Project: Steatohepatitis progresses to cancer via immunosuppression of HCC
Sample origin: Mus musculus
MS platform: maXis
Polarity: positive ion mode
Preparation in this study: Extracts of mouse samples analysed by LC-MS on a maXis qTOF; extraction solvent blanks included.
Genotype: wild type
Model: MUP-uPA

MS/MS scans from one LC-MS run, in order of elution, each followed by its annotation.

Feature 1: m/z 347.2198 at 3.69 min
{"data": [[329.210, 100, "C21H29O3+ (loss of H2O)"], [347.221, 69, "C21H31O4+ precursor"], [253.193, 66, "C19H25+ (loss of C2H6O4)"], [254.198, 44], [330.214, 40], [133.101, 37, "C10H13+"], [147.116, 36, "C11H15+"], [159.116, 35, "C12H15+ (loss of C9H16O4)"], [345.190, 33], [144.097, 29], [145.100, 29, "C11H13+"], [271.209, 18], [311.200, 17, "C21H27O2+ (loss of 2 H2O)"], [159.079, 16, "C11H11O+ (loss of C10H20O3)"], [273.214, 16], [151.082, 15], [161.131, 15, "C12H17+ (loss of C9H14O4)"], [282.107, 15]]}
Which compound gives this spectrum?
Likely formula C21H30O4 ([M+H]+, ion C21H31O4+). Estimated probability 0.72.
Possible structures for C21H30O4 [M+H]+ (probability): CC12CCC(O)CC1=CCC1C2CCC2(C)C1CC1OC12C(=O)CO 0.21 | CC12CCC(O)CC1=CCC1C2CCC2(C)C1CCC21OCC(=O)O1 (in silico) 0.03 | not listed 0.76

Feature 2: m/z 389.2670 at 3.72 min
{"data": [[353.247, 100, "C24H33O2+ (loss of 2 H2O)"], [371.259, 84, "C24H35O3+ (loss of H2O)"], [389.266, 73, "C24H37O4+ precursor"], [159.115, 36, "C12H15+"], [372.255, 30], [354.246, 29], [209.131, 26, "C16H17+ (loss of C8H20O4)"], [341.247, 25, "C23H33O2+ (loss of CH4O2)"], [211.146, 25, "C16H19+ (loss of C8H18O4)"], [179.103, 23], [147.116, 21, "C11H15+"], [173.134, 20], [335.229, 19], [179.086, 17, "C14H11+"], [255.173, 16, "C18H23O+ (loss of C6H14O3)"], [317.223, 16, "C24H29+ (loss of H8O4)"], [387.214, 16], [225.171, 14]]}
Best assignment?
Composition C24H37O4+; not identified further. Class: Steroids and steroid derivatives. Estimated probability 0.99.
Possible structures (probability): 3,12-Diketocholanic acid, CC(CCC(=O)O)C1CCC2C3CCC4CC(=O)CCC4(C)C3CC(=O)C12C as [M+H]+ 0.11 | 7-Ketodeoxycholic acid, CC(CCC(=O)O)C1CCC2C3C(=O)CC4CC(O)CCC4(C)C3CC(O)C12C as [M+H-H2O]+ 0.05 | not listed 0.84

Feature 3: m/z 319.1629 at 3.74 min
{"data": [[194.078, 100, "C10H12NO3+ (loss of C7H11NO)"], [148.075, 83, "C9H10NO+ (loss of C8H13NO3)"], [166.083, 80, "C9H12NO2+ (loss of C8H11NO2)"], [319.164, 58, "C17H23N2O4+ precursor"], [301.154, 49, "C17H21N2O3+ (loss of H2O)"], [195.081, 17], [167.090, 12], [134.059, 12, "C8H8NO+ (loss of C9H15NO3)"], [291.170, 11, "C16H23N2O3+ (loss of CO)"], [273.155, 10, "C16H21N2O2+ (loss of CH2O2)"], [124.073, 10], [302.156, 10], [135.068, 8], [317.145, 7], [176.069, 7, "C10H10NO2+ (loss of C7H13NO2)"], [249.128, 6], [132.080, 6, "C9H10N+ (loss of C8H13NO4)"], [274.161, 6]]}
Annotation?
Likely formula C17H22N2O4 ([M+H]+, ion C17H23N2O4+). Estimated probability 0.93.

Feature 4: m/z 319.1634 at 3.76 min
{"data": [[166.084, 100, "C9H12NO2+ (loss of C8H11NO2)"], [319.163, 89, "C17H23N2O4+ precursor"], [148.076, 88, "C9H10NO+ (loss of C8H13NO3)"], [301.153, 72, "C17H21N2O3+ (loss of H2O)"], [194.081, 70, "C10H12NO3+ (loss of C7H11NO)"], [273.156, 32, "C16H21N2O2+ (loss of CH2O2)"], [302.161, 24], [291.166, 15, "C16H23N2O3+ (loss of CO)"], [149.077, 12], [134.057, 11], [259.143, 9, "C15H19N2O2+ (loss of C2H4O2)"], [292.172, 8], [167.089, 8], [176.069, 7, "C10H10NO2+ (loss of C7H13NO2)"], [109.099, 6, "C8H13+"], [176.142, 6, "C12H18N+ (loss of C5H5NO4)"], [173.133, 6], [207.112, 5, "C11H15N2O2+ (loss of C6H8O2)"]]}
Which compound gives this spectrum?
Likely formula C17H22N2O4 ([M+H]+, ion C17H23N2O4+). Estimated probability 0.93.

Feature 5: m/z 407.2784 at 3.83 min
{"data": [[371.257, 100, "C24H35O3+ (loss of 2 H2O)"], [389.267, 73, "C24H37O4+ (loss of H2O)"], [353.247, 43, "C24H33O2+ (loss of 3 H2O)"], [372.262, 24], [390.273, 11], [354.251, 10], [159.114, 10, "C12H15+"], [335.234, 9, "C24H31O+ (loss of H8O4)"], [211.145, 7, "C16H19+ (loss of C8H20O5)"], [407.282, 7], [157.099, 6, "C12H13+"], [229.155, 6, "C16H21O+ (loss of C8H18O4)"], [197.130, 5, "C15H17+"], [163.110, 5, "C11H15O+"], [185.132, 4, "C14H17+"], [95.086, 4, "C7H11+"], [271.171, 4], [245.152, 4]]}
Identity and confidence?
Composition C24H39O5+; not identified further. Class: Steroids and steroid derivatives. Estimated probability 1.00.

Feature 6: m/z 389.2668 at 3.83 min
{"data": [[389.265, 100, "C24H37O4+ precursor"], [371.256, 83, "C24H35O3+ (loss of H2O)"], [353.245, 69, "C24H33O2+ (loss of 2 H2O)"], [123.077, 23], [372.251, 20], [354.252, 18], [245.153, 17, "C16H21O2+ (loss of C8H16O2)"], [229.154, 14, "C16H21O+ (loss of C8H16O3)"], [335.230, 12], [252.181, 10], [157.099, 10, "C12H13+"], [235.170, 10, "C15H23O2+ (loss of C9H14O2)"], [217.161, 10], [169.101, 10, "C13H13+"], [247.160, 10], [253.191, 9, "C19H25+ (loss of C5H12O4)"], [271.166, 9, "C18H23O2+ (loss of C6H14O2)"], [95.085, 9, "C7H11+"]]}
Identity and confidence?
Composition C24H37O4+; not identified further. Class: Steroids and steroid derivatives. Estimated probability 0.99.
Possible structures (probability): 3,12-Diketocholanic acid, CC(CCC(=O)O)C1CCC2C3CCC4CC(=O)CCC4(C)C3CC(=O)C12C as [M+H]+ 0.33 | 7-Ketodeoxycholic acid, CC(CCC(=O)O)C1CCC2C3C(=O)CC4CC(O)CCC4(C)C3CC(O)C12C as [M+H-H2O]+ 0.04 | not listed 0.63

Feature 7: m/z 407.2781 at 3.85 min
{"data": [[371.256, 100, "C24H35O3+ (loss of 2 H2O)"], [389.265, 73, "C24H37O4+ (loss of H2O)"], [353.245, 66, "C24H33O2+ (loss of 3 H2O)"], [372.259, 29], [407.280, 20, "C24H39O5+ precursor"], [354.251, 13], [390.274, 12], [211.148, 11, "C16H19+ (loss of C8H20O5)"], [335.231, 10, "C24H31O+ (loss of H8O4)"], [183.114, 9, "C14H15+"], [95.085, 9, "C7H11+"], [157.100, 9, "C12H13+"], [373.262, 8], [149.133, 8, "C11H17+"], [185.134, 8], [169.099, 7, "C13H13+"], [271.168, 7], [119.084, 7, "C9H11+"]]}
Best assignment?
Composition C24H39O5+; not identified further. Class: Steroids and steroid derivatives. Estimated probability 1.00.

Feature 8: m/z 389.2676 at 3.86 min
{"data": [[389.267, 100, "C24H37O4+ precursor"], [371.255, 72, "C24H35O3+ (loss of H2O)"], [353.245, 35, "C24H33O2+ (loss of 2 H2O)"], [372.254, 17], [131.085, 11, "C10H11+"], [351.224, 11], [169.101, 10, "C13H13+"], [253.188, 9], [251.180, 9], [387.210, 9], [211.148, 8, "C16H19+ (loss of C8H18O4)"], [123.081, 8, "C8H11O+"], [245.151, 8, "C16H21O2+ (loss of C8H16O2)"], [354.247, 7], [129.094, 7], [244.099, 7], [387.243, 6], [252.184, 6]]}
Identity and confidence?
Composition C24H37O4+; not identified further. Class: Steroids and steroid derivatives. Estimated probability 0.98.
Possible structures for C24H36O4 [M+H]+ (probability): 3,12-Diketocholanic acid, CC(CCC(=O)O)C1CCC2C3CCC4CC(=O)CCC4(C)C3CC(=O)C12C 0.21 | not listed 0.79

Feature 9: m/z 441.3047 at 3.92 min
{"data": [[215.137, 100, "C10H19N2O3+"], [441.306, 38, "C22H41N4O5+ precursor"], [216.139, 8], [86.096, 7, "C5H12N+"], [227.174, 6, "C12H23N2O2+"], [199.182, 5], [401.103, 4], [213.121, 4], [439.168, 4], [394.208, 3], [379.130, 3], [186.042, 3], [369.220, 3], [211.145, 3], [321.146, 3], [405.250, 3], [116.069, 3], [277.976, 3]]}
Annotation?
Likely formula C22H40N4O5 ([M+H]+, ion C22H41N4O5+). Class: Polypeptides. Estimated probability 0.93.
Possible structures for C22H40N4O5 [M+H]+ (probability): CC(C)CC(N)C(=O)NC(CC(C)C)C(=O)N1CCCC1C(=O)NC(C(=O)O)C(C)C (in silico) 0.05 | CCC(C)C(NC(=O)C(N)CC(C)C)C(=O)N1CCCC1C(=O)NC(C(=O)O)C(C)C (in silico) 0.03 | CCC(C)C(N)C(=O)NC(CC(C)C)C(=O)N1CCCC1C(=O)NC(C(=O)O)C(C)C (in silico) 0.03 | not listed 0.89

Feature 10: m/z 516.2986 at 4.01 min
{"data": [[480.276, 100, "C26H42NO5S+ (loss of 2 H2O)"], [498.287, 40, "C26H44NO6S+ (loss of H2O)"], [126.021, 38, "C2H8NO3S+"], [462.262, 33, "C26H40NO4S+ (loss of 3 H2O)"], [481.286, 32], [337.256, 19], [463.265, 18, "C23H43O7S+ (loss of C3H3N)"], [180.097, 13], [213.125, 13, "C15H17O+"], [497.229, 13], [219.055, 11], [460.251, 11], [199.149, 11, "C12H23S+"], [480.238, 10], [208.063, 10, "C7H14NO4S+"], [213.155, 10], [227.175, 9, "C17H23+"], [273.104, 9]]}
Best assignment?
Likely formula C26H45NO7S ([M+H]+, ion C26H46NO7S+). Class: Steroids and steroid derivatives. Estimated probability 0.92.
Possible structures for C26H45NO7S [M+H]+ (probability): taurohyocholic acid, CC(CCC(=O)NCCS(=O)(=O)O)C1CCC2C3C(O)C(O)C4CC(O)CCC4(C)C3CCC12C 0.08 | CC(CCC(=O)NCCS(=O)(=O)O)C1CCC2C3(O)CCC4CC(O)CCC4(C)C3CC(O)C12C 0.04 | CC(CC(O)C(=O)NCCS(=O)(=O)O)C1CCC2C3C(O)CC4CC(O)CCC4(C)C3CCC12C 0.04 | not listed 0.84

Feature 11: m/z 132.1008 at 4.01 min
{"data": [[132.099, 100, "C6H14NO2+ precursor"], [86.095, 67, "C5H12N+ (loss of CH2O2)"], [91.053, 10], [113.962, 8], [121.966, 6]]}
Annotation?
Likely formula C6H13NO2 ([M+H]+, ion C6H14NO2+). Class: Carboxylic acids and derivatives. Estimated probability 0.97.
Possible structures for C6H13NO2 [M+H]+ (probability): Leucine, CC(C)CC(N)C(=O)O 0.28 | Isoleucine, CCC(C)C(N)C(=O)O 0.07 | not listed 0.65

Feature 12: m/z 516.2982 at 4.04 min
{"data": [[480.275, 100, "C26H42NO5S+ (loss of 2 H2O)"], [126.021, 36, "C2H8NO3S+"], [481.278, 23], [462.265, 16, "C26H40NO4S+ (loss of 3 H2O)"], [337.251, 15], [463.277, 10], [420.241, 9], [325.250, 6], [450.270, 6], [241.159, 5], [514.282, 5], [173.130, 5], [213.163, 5], [227.139, 5], [161.134, 5], [159.119, 5], [498.285, 4, "C26H44NO6S+ (loss of H2O)"], [201.124, 4]]}
Identity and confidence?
[M+H]+ of C26H45NO7S. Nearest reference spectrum taurohyocholic acid, CC(CCC(=O)NCCS(=O)(=O)O)C1CCC2C3C(O)C(O)C4CC(O)CCC4(C)C3CCC12C; the fit is partial, so an isomer is as likely. (Steroids and steroid derivatives)

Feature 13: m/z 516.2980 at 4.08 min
{"data": [[480.277, 100, "C26H42NO5S+ (loss of 2 H2O)"], [126.020, 50, "C2H8NO3S+"], [462.267, 43, "C26H40NO4S+ (loss of 3 H2O)"], [498.289, 22, "C26H44NO6S+ (loss of H2O)"], [481.280, 19], [337.248, 14, "C24H33O+ (loss of C2H13NO6S)"], [355.265, 11, "C21H39O2S+ (loss of C5H7NO5)"], [159.116, 11], [463.266, 9, "C23H43O7S+ (loss of C3H3N)"], [319.238, 9, "C24H31+ (loss of C2H15NO7S)"], [213.164, 7], [161.129, 7], [450.253, 5], [482.275, 5], [203.145, 4], [338.262, 4], [514.249, 4], [208.060, 4]]}
Best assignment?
Level 3: C26H45NO7S | [M+H]+ | taurohyocholic acid or isomer | CC(CCC(=O)NCCS(=O)(=O)O)C1CCC2C3C(O)C(O)C4CC(O)CCC4(C)C3CCC12C. Belongs to Lipids and lipid-like molecules > Steroids and steroid derivatives.

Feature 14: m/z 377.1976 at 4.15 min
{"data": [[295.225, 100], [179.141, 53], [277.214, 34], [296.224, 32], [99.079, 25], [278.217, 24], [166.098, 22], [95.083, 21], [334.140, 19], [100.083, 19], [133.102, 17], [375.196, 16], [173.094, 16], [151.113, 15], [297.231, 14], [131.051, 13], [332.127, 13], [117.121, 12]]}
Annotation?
No annotation.

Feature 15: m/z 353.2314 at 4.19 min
{"data": [[353.232, 100, "C20H33O5+ precursor"], [317.208, 57, "C20H29O3+ (loss of 2 H2O)"], [101.061, 37, "C5H9O2+"], [129.055, 36, "C6H9O3+"], [335.221, 31, "C20H31O4+ (loss of H2O)"], [189.159, 31], [299.200, 25, "C20H27O2+ (loss of 3 H2O)"], [147.115, 20, "C11H15+"], [173.132, 15, "C13H17+ (loss of C7H16O5)"], [181.083, 14, "C10H13O3+ (loss of C10H20O2)"], [111.041, 13, "C6H7O2+"], [191.144, 13, "C13H19O+ (loss of C7H14O4)"], [112.046, 10], [318.219, 9], [336.219, 8], [141.071, 8, "C11H9+"], [119.084, 7, "C9H11+"], [218.082, 7]]}
Annotation?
Composition C20H33O5+; not identified further. Estimated probability 1.00.

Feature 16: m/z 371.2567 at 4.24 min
{"data": [[353.247, 100, "C24H33O2+ (loss of H2O)"], [371.256, 91, "C24H35O3+ precursor"], [335.237, 20, "C24H31O+ (loss of 2 H2O)"], [247.163, 18], [225.166, 14], [155.084, 13, "C12H11+"], [131.085, 13, "C10H11+"], [119.085, 12, "C9H11+"], [354.252, 11], [121.104, 11], [171.077, 11, "C12H11O+"], [369.166, 11], [143.085, 11, "C11H11+"], [177.087, 10], [183.114, 10, "C14H15+ (loss of C10H20O3)"], [341.248, 10, "C23H33O2+ (loss of CH2O)"], [157.101, 10, "C12H13+"], [226.165, 9]]}
Annotation?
Composition C24H35O3+; not identified further. May be an in-source fragment. Estimated probability 0.94.

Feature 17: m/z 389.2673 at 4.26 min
{"data": [[371.256, 100, "C24H35O3+ (loss of H2O)"], [353.246, 68, "C24H33O2+ (loss of 2 H2O)"], [389.267, 46], [372.260, 21], [354.249, 18], [335.233, 10, "C24H31O+ (loss of 3 H2O)"], [225.163, 7, "C17H21+ (loss of C7H16O4)"], [343.261, 7, "C23H35O2+ (loss of CH2O2)"], [211.146, 7, "C16H19+ (loss of C8H18O4)"], [159.114, 6], [197.131, 6, "C15H17+ (loss of C9H20O4)"], [245.150, 5, "C16H21O2+ (loss of C8H16O2)"], [387.261, 5], [373.268, 5], [121.099, 5, "C9H13+"], [157.100, 4, "C12H13+"], [95.084, 4], [119.085, 4]]}
What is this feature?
Composition C24H37O4+; not identified further. Class: Steroids and steroid derivatives. Estimated probability 1.00.

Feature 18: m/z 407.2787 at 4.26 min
{"data": [[371.260, 100, "C24H35O3+ (loss of 2 H2O)"], [353.247, 81, "C24H33O2+ (loss of 3 H2O)"], [335.235, 26, "C24H31O+ (loss of H8O4)"], [211.143, 21], [389.266, 20, "C24H37O4+ (loss of H2O)"], [369.241, 19], [387.254, 19], [351.232, 15], [372.259, 15], [171.118, 14], [209.131, 13, "C16H17+ (loss of C8H22O5)"], [169.101, 12, "C13H13+"], [354.246, 12], [197.131, 11, "C15H17+"], [227.140, 11], [155.088, 11], [223.146, 11, "C17H19+ (loss of C7H20O5)"], [241.159, 10]]}
Annotation?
Composition C24H39O5+; not identified further. Class: Steroids and steroid derivatives. Estimated probability 1.00.

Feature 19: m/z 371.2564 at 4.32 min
{"data": [[371.255, 100, "C24H35O3+ precursor"], [353.248, 98, "C24H33O2+ (loss of H2O)"], [143.085, 13, "C11H11+"], [354.250, 12], [169.101, 12, "C13H13+"], [155.084, 11, "C12H11+"], [157.102, 11], [173.131, 11, "C13H17+ (loss of C11H18O3)"], [199.147, 11, "C15H19+ (loss of C9H16O3)"], [145.102, 9, "C11H13+"], [252.188, 9], [355.264, 8], [159.115, 8, "C12H15+"], [335.233, 8, "C24H31O+ (loss of 2 H2O)"], [239.177, 8, "C18H23+ (loss of C6H12O3)"], [185.127, 7], [119.085, 7, "C9H11+"], [133.099, 7, "C10H13+"]]}
Which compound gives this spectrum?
Ion formula probably C24H35O3+. May be an in-source fragment. Estimated probability 0.89.

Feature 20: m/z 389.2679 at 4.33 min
{"data": [[389.267, 100, "C24H37O4+ precursor"], [371.256, 63, "C24H35O3+ (loss of H2O)"], [353.246, 40, "C24H33O2+ (loss of 2 H2O)"], [372.258, 17], [354.248, 12], [335.238, 11, "C24H31O+ (loss of 3 H2O)"], [211.148, 11, "C16H19+ (loss of C8H18O4)"], [197.130, 6, "C15H17+ (loss of C9H20O4)"], [317.227, 6, "C24H29+ (loss of H8O4)"], [373.266, 5], [159.114, 5, "C12H15+"], [387.259, 4], [145.097, 4], [271.168, 4, "C18H23O2+ (loss of C6H14O2)"], [95.086, 4, "C7H11+"], [147.116, 4, "C11H15+"], [253.158, 4], [143.086, 4, "C11H11+"]]}
Best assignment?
Composition C24H37O4+; not identified further. Class: Steroids and steroid derivatives. Estimated probability 1.00.
